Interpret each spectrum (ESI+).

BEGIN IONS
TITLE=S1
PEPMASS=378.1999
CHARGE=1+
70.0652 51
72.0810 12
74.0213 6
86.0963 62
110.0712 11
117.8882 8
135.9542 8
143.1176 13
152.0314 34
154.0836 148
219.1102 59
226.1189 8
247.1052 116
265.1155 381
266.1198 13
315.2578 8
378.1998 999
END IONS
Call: C17H29N3NaO5+; most likely C17H29N3O5 as [M+Na]+. No structure assigned. Observed at 4.5 min.
Structure candidates for C17H29N3O5 [M+Na]+, most likely first: CC(C)CC(NC(=O)C(CC(C)C)NC(=O)C1CCC(=O)N1)C(=O)O (in silico) (5%) | CCC(C)C(NC(=O)C1CCC(=O)N1)C(=O)NC(CC(C)C)C(=O)O (in silico) (4%) | CCC(C)C(NC(=O)C(NC(=O)C1CCC(=O)N1)C(C)CC)C(=O)O (in silico) (3%) | CCC(C)C(NC(=O)C(CC(C)C)NC(=O)C1CCC(=O)N1)C(=O)O (in silico) (3%) | none of these (85%)
Peaks: m/z 378.1998 precursor | m/z 265.1155 C11H18N2NaO4+ | m/z 247.1052 C11H16N2NaO3+ | m/z 219.1102 C10H16N2NaO2+ | m/z 154.0836 C6H13NNaO2+ | m/z 152.0314 C5H7NNaO3+ | m/z 86.0963 C5H12N+ | m/z 70.0652 C4H8N+

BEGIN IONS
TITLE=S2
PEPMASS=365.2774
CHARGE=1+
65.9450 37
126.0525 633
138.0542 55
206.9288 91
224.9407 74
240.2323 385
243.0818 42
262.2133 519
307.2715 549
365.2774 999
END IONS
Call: [M+Na]+ of C19H38N2O3: Lauramidopropyl betaine, CCCCCCCCCCCC(=O)NCCC[N+](C)(C)CC(=O)[O-], or an isomer much like it. Class: Carboxylic acids and derivatives. Observed at 5.8 min.
Structure candidates for C19H38N2O3 [M+Na]+, most likely first: Lauramidopropyl betaine, CCCCCCCCCCCC(=O)NCCC[N+](C)(C)CC(=O)[O-] (93%) | none of these (7%)
Peaks: m/z 365.2774 precursor | m/z 307.2715 C17H36N2NaO+ (loss of C2H2O2) | m/z 262.2133 C15H29NNaO+ | m/z 240.2323 C15H30NO+ | m/z 138.0542 C7H8NO2+ | m/z 126.0525 C4H9NNaO2+

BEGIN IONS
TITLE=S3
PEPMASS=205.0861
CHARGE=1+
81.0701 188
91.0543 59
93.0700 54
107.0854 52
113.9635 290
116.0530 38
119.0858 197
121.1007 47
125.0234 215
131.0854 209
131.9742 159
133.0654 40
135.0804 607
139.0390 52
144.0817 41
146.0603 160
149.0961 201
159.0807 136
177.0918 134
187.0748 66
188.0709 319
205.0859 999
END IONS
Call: Composition C12H13O3+; not identified further. Observed at 5.4 min.
Peaks: m/z 205.0859 precursor | m/z 187.0748 C12H11O2+ (loss of H2O) | m/z 177.0918 C11H13O2+ (loss of CO) | m/z 159.0807 C11H11O+ (loss of CH2O2) | m/z 149.0961 C10H13O+ (loss of C2O2) | m/z 139.0390 C7H7O3+ (loss of C5H6) | m/z 135.0804 C9H11O+ (loss of C3H2O2) | m/z 133.0654 C9H9O+ (loss of C3H4O2) | m/z 131.0854 C10H11+ (loss of C2H2O3) | m/z 125.0234 C6H5O3+ (loss of C6H8) | m/z 121.1007 C9H13+ (loss of C3O3) | m/z 119.0858 C9H11+ (loss of C3H2O3) | m/z 107.0854 C8H11+ (loss of C4H2O3) | m/z 93.0700 C7H9+ | m/z 91.0543 C7H7+ | m/z 81.0701 C6H9+

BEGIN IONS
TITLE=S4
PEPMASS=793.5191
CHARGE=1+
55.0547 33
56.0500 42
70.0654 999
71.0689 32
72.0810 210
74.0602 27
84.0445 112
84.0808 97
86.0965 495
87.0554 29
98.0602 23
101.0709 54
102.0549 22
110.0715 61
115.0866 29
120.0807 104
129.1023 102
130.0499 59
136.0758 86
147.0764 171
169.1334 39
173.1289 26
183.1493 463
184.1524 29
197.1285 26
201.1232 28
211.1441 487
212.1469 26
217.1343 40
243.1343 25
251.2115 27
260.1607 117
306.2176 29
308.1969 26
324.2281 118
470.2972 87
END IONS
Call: C39H69N8O9+; most likely C39H68N8O9 as [M+H]+. No structure assigned. Class: Polypeptides. Observed at 4.9 min.
Peaks: m/z 470.2972 C22H40N5O6+ | m/z 324.2281 C17H30N3O3+ | m/z 211.1441 C11H19N2O2+ | m/z 183.1493 C10H19N2O+ | m/z 147.0764 C5H11N2O3+ | m/z 136.0758 C8H10NO+ | m/z 130.0499 C5H8NO3+ | m/z 129.1023 C6H13N2O+ | m/z 120.0807 C8H10N+ | m/z 110.0715 C5H8N3+ | m/z 101.0709 C4H9N2O+ | m/z 86.0965 C5H12N+ | m/z 84.0808 C5H10N+ | m/z 84.0445 C4H6NO+ | m/z 72.0810 C4H10N+ | m/z 70.0654 C4H8N+ | m/z 56.0500 C3H6N+

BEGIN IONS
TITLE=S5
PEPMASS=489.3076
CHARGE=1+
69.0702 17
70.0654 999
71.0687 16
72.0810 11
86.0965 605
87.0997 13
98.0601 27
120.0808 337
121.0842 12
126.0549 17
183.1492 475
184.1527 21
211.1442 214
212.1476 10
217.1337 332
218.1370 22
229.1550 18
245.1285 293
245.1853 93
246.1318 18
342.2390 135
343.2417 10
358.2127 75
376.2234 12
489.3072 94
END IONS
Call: C26H41N4O5+; most likely C26H40N4O5 as [M+H]+. No structure assigned. Class: Polypeptides. Observed at 4.7 min.
Structure candidates for C26H40N4O5 [M+H]+, most likely first: CCC(C)C(NC(=O)C(NC(=O)C1CCCN1C(=O)C(N)Cc1ccccc1)C(C)CC)C(=O)O (in silico) (8%) | CCC(C)C(NC(=O)C1CCCN1C(=O)C(N)Cc1ccccc1)C(=O)NC(CC(C)C)C(=O)O (in silico) (4%) | CCC(C)C(NC(=O)C(CC(C)C)NC(=O)C1CCCN1C(=O)C(N)Cc1ccccc1)C(=O)O (in silico) (3%) | none of these (85%)
Peaks: m/z 489.3072 precursor | m/z 358.2127 C20H28N3O3+ | m/z 342.2390 C17H32N3O4+ | m/z 245.1853 C12H25N2O3+ | m/z 245.1285 C14H17N2O2+ | m/z 217.1337 C13H17N2O+ | m/z 211.1442 C11H19N2O2+ | m/z 183.1492 C10H19N2O+ | m/z 120.0808 C8H10N+ | m/z 86.0965 C5H12N+ | m/z 70.0654 C4H8N+

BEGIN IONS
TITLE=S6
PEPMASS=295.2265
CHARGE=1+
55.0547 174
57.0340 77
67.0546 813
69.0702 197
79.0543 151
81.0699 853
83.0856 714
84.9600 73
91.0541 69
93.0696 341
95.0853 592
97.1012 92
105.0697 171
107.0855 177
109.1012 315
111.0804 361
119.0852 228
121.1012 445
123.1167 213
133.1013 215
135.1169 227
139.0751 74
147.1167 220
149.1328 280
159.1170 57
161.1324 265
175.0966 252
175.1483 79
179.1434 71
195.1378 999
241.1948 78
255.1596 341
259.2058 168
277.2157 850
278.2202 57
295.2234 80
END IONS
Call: Composition C18H31O3+; not identified further. Observed at 5.9 min.
Peaks: m/z 295.2234 precursor | m/z 277.2157 C18H29O2+ (loss of H2O) | m/z 259.2058 C18H27O+ (loss of 2 H2O) | m/z 241.1948 C18H25+ (loss of 3 H2O) | m/z 195.1378 C12H19O2+ | m/z 179.1434 C12H19O+ | m/z 175.1483 C13H19+ | m/z 161.1324 C12H17+ | m/z 159.1170 C12H15+ | m/z 149.1328 C11H17+ | m/z 147.1167 C11H15+ | m/z 139.0751 C8H11O2+ | m/z 135.1169 C10H15+ | m/z 133.1013 C10H13+ | m/z 123.1167 C9H15+ | m/z 121.1012 C9H13+ | m/z 119.0852 C9H11+ | m/z 111.0804 C7H11O+ | m/z 109.1012 C8H13+ | m/z 107.0855 C8H11+ | m/z 105.0697 C8H9+ | m/z 97.1012 C7H13+ | m/z 95.0853 C7H11+ | m/z 93.0696 C7H9+ | m/z 91.0541 C7H7+ | m/z 83.0856 C6H11+ | m/z 81.0699 C6H9+ | m/z 79.0543 C6H7+ | m/z 69.0702 C5H9+ | m/z 67.0546 C5H7+ | m/z 57.0340 C3H5O+ | m/z 55.0547 C4H7+

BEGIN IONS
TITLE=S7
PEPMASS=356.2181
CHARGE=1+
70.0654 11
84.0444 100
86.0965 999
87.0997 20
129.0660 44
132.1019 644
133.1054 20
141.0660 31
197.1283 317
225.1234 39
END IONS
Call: Composition C17H30N3O5+; not identified further. Observed at 4.5 min.
Peaks: m/z 197.1283 C10H17N2O2+ | m/z 132.1019 C6H14NO2+ | m/z 129.0660 C5H9N2O2+ | m/z 86.0965 C5H12N+ | m/z 84.0444 C4H6NO+

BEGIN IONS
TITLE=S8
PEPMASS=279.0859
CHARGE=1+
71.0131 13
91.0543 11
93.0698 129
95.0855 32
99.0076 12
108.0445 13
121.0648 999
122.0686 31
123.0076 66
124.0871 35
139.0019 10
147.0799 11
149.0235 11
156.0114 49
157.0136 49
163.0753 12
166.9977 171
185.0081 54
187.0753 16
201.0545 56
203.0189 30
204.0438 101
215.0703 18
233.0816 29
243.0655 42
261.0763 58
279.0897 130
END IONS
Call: C14H15O6+; most likely C14H14O6 as [M+H]+. No structure assigned. Observed at 5.3 min.
Structure candidates for C14H14O6 [M+H]+, most likely first: CC=CC=CC=CC(O)=C1C(=O)OC(CC(=O)O)C1=O (in silico) (12%) | none of these (88%)
Peaks: m/z 261.0763 C14H13O5+ (loss of H2O) | m/z 243.0655 C14H11O4+ (loss of 2 H2O) | m/z 201.0545 C12H9O3+ (loss of C2H6O3) | m/z 185.0081 C7H5O6+ (loss of C7H10) | m/z 157.0136 C6H5O5+ | m/z 121.0648 C8H9O+ | m/z 93.0698 C7H9+

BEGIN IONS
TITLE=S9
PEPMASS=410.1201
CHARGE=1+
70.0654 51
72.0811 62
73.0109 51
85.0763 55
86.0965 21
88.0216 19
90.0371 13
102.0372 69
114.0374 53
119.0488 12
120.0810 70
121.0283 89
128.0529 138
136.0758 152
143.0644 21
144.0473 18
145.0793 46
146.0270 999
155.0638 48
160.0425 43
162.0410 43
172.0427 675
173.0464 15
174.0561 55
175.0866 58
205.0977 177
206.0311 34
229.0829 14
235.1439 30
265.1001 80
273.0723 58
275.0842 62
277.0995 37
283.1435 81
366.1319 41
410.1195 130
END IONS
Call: C18H24N3O4S2+; most likely C18H23N3O4S2 as [M+H]+. No structure assigned. Class: Carboxylic acids and derivatives. Observed at 6.1 min.
Peaks: m/z 410.1195 precursor | m/z 366.1319 C17H24N3O2S2+ (loss of CO2) | m/z 283.1435 C17H19N2O2+ | m/z 275.0842 C14H15N2O2S+ | m/z 273.0723 C11H17N2O2S2+ | m/z 265.1001 C13H17N2O2S+ | m/z 205.0977 C11H13N2O2+ | m/z 175.0866 C10H11N2O+ | m/z 172.0427 C7H10NO2S+ | m/z 162.0410 C6H12NS2+ | m/z 160.0425 C6H10NO2S+ | m/z 155.0638 C7H11N2S+ | m/z 146.0270 C5H8NO2S+ | m/z 145.0793 C6H13N2S+ | m/z 136.0758 C8H10NO+ | m/z 128.0529 C6H10NS+ | m/z 121.0283 C7H5O2+ | m/z 120.0810 C8H10N+ | m/z 114.0374 C5H8NS+ | m/z 102.0372 C4H8NS+ | m/z 85.0763 C4H9N2+ | m/z 73.0109 C3H5S+ | m/z 72.0811 C4H10N+ | m/z 70.0654 C4H8N+

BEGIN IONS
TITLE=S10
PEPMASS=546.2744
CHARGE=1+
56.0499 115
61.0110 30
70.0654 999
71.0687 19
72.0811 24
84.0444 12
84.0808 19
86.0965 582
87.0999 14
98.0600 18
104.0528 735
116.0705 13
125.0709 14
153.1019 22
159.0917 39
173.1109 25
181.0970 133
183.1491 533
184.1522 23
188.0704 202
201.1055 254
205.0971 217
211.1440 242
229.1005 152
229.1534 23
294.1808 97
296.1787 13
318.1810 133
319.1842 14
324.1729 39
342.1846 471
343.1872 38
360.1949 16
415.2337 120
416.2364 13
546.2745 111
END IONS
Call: C27H40N5O5S+; most likely C27H39N5O5S as [M+H]+. No structure assigned. Observed at 4.6 min.
Structure candidates for C27H39N5O5S [M+H]+, most likely first: CSCCC(N)C(=O)N1CCCC1C(=O)NC(CC(C)C)C(=O)NC(Cc1c[nH]c2ccccc12)C(=O)O (in silico) (8%) | CCC(C)C(NC(=O)C1CCCN1C(=O)C(N)CCSC)C(=O)NC(Cc1c[nH]c2ccccc12)C(=O)O (in silico) (6%) | none of these (86%)
Peaks: m/z 546.2745 precursor | m/z 415.2337 C22H31N4O4+ | m/z 318.1810 C17H24N3O3+ | m/z 294.1808 C15H24N3O3+ | m/z 211.1440 C11H19N2O2+ | m/z 205.0971 C11H13N2O2+ | m/z 201.1055 C9H17N2OS+ | m/z 188.0704 C11H10NO2+ | m/z 183.1491 C10H19N2O+ | m/z 181.0970 C9H13N2O2+ | m/z 104.0528 C4H10NS+ | m/z 86.0965 C5H12N+ | m/z 70.0654 C4H8N+ | m/z 56.0499 C3H6N+

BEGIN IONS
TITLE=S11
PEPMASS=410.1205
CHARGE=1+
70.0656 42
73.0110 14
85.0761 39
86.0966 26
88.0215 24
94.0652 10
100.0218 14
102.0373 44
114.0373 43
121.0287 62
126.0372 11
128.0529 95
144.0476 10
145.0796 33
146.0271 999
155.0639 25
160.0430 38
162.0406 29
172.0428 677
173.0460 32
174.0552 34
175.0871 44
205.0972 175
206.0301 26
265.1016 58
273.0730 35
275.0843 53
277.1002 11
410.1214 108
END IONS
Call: C18H24N3O4S2+; most likely C18H23N3O4S2 as [M+H]+. No structure assigned. Class: Carboxylic acids and derivatives. Observed at 5.3 min.
Peaks: m/z 410.1214 precursor | m/z 275.0843 C14H15N2O2S+ | m/z 265.1016 C13H17N2O2S+ | m/z 205.0972 C11H13N2O2+ | m/z 175.0871 C10H11N2O+ | m/z 172.0428 C7H10NO2S+ | m/z 146.0271 C5H8NO2S+ | m/z 128.0529 C6H10NS+ | m/z 121.0287 C7H5O2+ | m/z 114.0373 C5H8NS+ | m/z 102.0373 C4H8NS+ | m/z 70.0656 C4H8N+

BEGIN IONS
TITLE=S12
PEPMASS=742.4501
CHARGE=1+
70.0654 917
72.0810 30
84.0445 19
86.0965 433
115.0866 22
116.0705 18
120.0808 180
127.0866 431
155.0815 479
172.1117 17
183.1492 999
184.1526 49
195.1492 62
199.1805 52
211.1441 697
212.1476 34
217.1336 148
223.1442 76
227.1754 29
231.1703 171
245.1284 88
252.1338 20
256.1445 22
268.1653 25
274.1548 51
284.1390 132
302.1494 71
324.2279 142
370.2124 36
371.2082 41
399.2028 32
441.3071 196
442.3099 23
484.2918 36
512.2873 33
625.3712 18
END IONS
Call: C38H60N7O8+; most likely C38H59N7O8 as [M+H]+. No structure assigned. Observed at 4.9 min.
Structure candidates for C38H59N7O8 [M+H]+, most likely first: CCC(C)C(NC(=O)C(NC(=O)C1CCCN1C(=O)C(Cc1ccccc1)NC(=O)C1CCCN1C(=O)CN)C(C)CC)C(=O)NC(C(=O)O)C(C)C (48%) | CCC(C)C(NC(=O)C1CCCN1C(=O)C(Cc1ccccc1)NC(=O)C1CCCN1C(=O)CN)C(=O)NC(CC(C)C)C(=O)NC(C(=O)O)C(C)C (12%) | none of these (40%)
Peaks: m/z 441.3071 C22H41N4O5+ | m/z 371.2082 C20H27N4O3+ | m/z 324.2279 C17H30N3O3+ | m/z 302.1494 C16H20N3O3+ | m/z 284.1390 C16H18N3O2+ | m/z 274.1548 C15H20N3O2+ | m/z 245.1284 C14H17N2O2+ | m/z 231.1703 C11H23N2O3+ | m/z 223.1442 C12H19N2O2+ | m/z 217.1336 C13H17N2O+ | m/z 211.1441 C11H19N2O2+ | m/z 199.1805 C11H23N2O+ | m/z 195.1492 C11H19N2O+ | m/z 183.1492 C10H19N2O+ | m/z 155.0815 C7H11N2O2+ | m/z 127.0866 C6H11N2O+ | m/z 120.0808 C8H10N+ | m/z 86.0965 C5H12N+ | m/z 70.0654 C4H8N+

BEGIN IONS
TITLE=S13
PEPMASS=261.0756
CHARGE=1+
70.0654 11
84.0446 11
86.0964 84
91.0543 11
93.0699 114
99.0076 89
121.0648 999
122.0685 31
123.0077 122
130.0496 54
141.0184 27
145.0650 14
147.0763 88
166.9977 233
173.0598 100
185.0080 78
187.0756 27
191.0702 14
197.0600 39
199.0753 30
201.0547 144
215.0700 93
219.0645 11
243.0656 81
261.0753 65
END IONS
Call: Composition C14H13O5+; not identified further. Observed at 5.0 min.
Peaks: m/z 261.0753 precursor | m/z 243.0656 C14H11O4+ (loss of H2O) | m/z 215.0700 C13H11O3+ (loss of CH2O2) | m/z 201.0547 C12H9O3+ (loss of C2H4O2) | m/z 173.0598 C11H9O2+ (loss of C3H4O3) | m/z 121.0648 C8H9O+ | m/z 99.0076 C4H3O3+ | m/z 93.0699 C7H9+

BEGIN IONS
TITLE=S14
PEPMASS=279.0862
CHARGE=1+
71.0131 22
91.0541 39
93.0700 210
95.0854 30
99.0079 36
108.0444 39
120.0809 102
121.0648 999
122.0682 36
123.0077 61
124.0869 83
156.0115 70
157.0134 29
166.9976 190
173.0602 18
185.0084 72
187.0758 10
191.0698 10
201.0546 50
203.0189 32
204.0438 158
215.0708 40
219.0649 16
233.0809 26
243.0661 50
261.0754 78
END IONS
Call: Formula only (level 4): C14H14O6, [M+H]+. Observed at 4.8 min.
Peaks: m/z 261.0754 C14H13O5+ (loss of H2O) | m/z 243.0661 C14H11O4+ (loss of 2 H2O) | m/z 201.0546 C12H9O3+ (loss of C2H6O3) | m/z 185.0084 C7H5O6+ (loss of C7H10) | m/z 121.0648 C8H9O+ | m/z 93.0700 C7H9+

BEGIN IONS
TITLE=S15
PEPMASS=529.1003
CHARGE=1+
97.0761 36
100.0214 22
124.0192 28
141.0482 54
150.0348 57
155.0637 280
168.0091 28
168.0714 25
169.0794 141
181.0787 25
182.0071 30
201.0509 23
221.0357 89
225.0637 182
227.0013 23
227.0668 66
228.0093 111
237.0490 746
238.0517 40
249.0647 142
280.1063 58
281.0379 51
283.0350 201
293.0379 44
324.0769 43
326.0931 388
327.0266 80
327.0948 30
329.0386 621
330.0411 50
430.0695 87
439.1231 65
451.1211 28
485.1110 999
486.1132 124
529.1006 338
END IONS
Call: C22H26N4NaO4S3+; most likely C22H26N4O4S3 as [M+Na]+. No structure assigned. Observed at 5.9 min.
Peaks: m/z 529.1006 precursor | m/z 485.1110 C21H26N4NaO2S3+ (loss of CO2) | m/z 439.1231 C20H24N4NaO2S2+ (loss of C2H2O2S) | m/z 326.0931 C15H17N3NaO2S+ | m/z 283.0350 C15H11N2S2+ | m/z 280.1063 C14H15N3NaO2+ | m/z 249.0647 C7H13N4O4S+ | m/z 228.0093 C10H7NNaO2S+ | m/z 227.0668 C10H15N2S2+ | m/z 225.0637 C11H10N2NaO2+ | m/z 169.0794 C8H13N2S+ | m/z 155.0637 C7H11N2S+ | m/z 141.0482 C6H9N2S+

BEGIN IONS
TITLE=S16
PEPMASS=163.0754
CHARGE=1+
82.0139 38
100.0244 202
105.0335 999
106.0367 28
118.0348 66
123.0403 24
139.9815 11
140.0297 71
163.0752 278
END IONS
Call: Composition C10H11O2+; not identified further. Observed at 5.5 min.
Structure candidates, most likely first: Benzoylacetone, CC(=O)CC(=O)c1ccccc1 as [M+H]+ (30%) | Allyl benzoate, C=CCOC(=O)c1ccccc1 as [M+H]+ (7%) | 3-hydroxypropyl benzoate, O=C(OCCCO)c1ccccc1 as [M+H-H2O]+ (5%) | 2-hydroxypropyl benzoate, CC(O)COC(=O)c1ccccc1 as [M+H-H2O]+ (4%) | none of these (54%)
Peaks: m/z 163.0752 precursor | m/z 105.0335 C7H5O+ (loss of C3H6O)

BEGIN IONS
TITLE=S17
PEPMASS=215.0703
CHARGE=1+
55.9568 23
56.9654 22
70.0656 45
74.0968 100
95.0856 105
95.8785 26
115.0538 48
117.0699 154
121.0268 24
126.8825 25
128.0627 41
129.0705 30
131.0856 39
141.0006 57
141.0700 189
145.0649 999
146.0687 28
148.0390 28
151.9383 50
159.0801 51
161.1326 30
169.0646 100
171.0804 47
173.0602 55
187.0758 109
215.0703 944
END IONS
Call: Composition C13H11O3+; not identified further. Observed at 5.4 min.
Peaks: m/z 215.0703 precursor | m/z 187.0758 C12H11O2+ (loss of CO) | m/z 173.0602 C11H9O2+ (loss of C2H2O) | m/z 171.0804 C12H11O+ (loss of CO2) | m/z 169.0646 C12H9O+ (loss of CH2O2) | m/z 159.0801 C11H11O+ (loss of C2O2) | m/z 145.0649 C10H9O+ (loss of C3H2O2) | m/z 141.0700 C11H9+ (loss of C2H2O3) | m/z 117.0699 C9H9+ (loss of C4H2O3) | m/z 115.0538 C9H7+

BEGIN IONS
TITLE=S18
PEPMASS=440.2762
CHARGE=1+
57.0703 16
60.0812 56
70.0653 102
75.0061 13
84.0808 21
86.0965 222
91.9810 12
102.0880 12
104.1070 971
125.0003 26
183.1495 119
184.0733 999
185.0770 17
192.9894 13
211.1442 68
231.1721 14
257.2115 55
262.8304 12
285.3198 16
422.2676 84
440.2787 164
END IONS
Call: Fragments are those of a lysophosphatidylcholine. Mass fits LPC 12:0, C20H42NO7P, as [M+H]+. Observed at 6.0 min.
Peaks: m/z 440.2787 precursor | m/z 422.2676 C20H41NO6P+ (loss of H2O) | m/z 257.2115 C15H29O3+ | m/z 184.0733 C5H15NO4P+ | m/z 104.1070 C5H14NO+ | m/z 86.0965 C5H12N+ | m/z 70.0653 C4H8N+ | m/z 60.0812 C3H10N+

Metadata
Source given for the study: food fermentation metagenome
Acquired on: Q Exactive
Preparation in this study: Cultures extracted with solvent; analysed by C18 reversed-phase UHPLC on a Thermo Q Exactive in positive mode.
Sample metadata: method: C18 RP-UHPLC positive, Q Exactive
Data set: cheese cultures - Jan 2018
Repository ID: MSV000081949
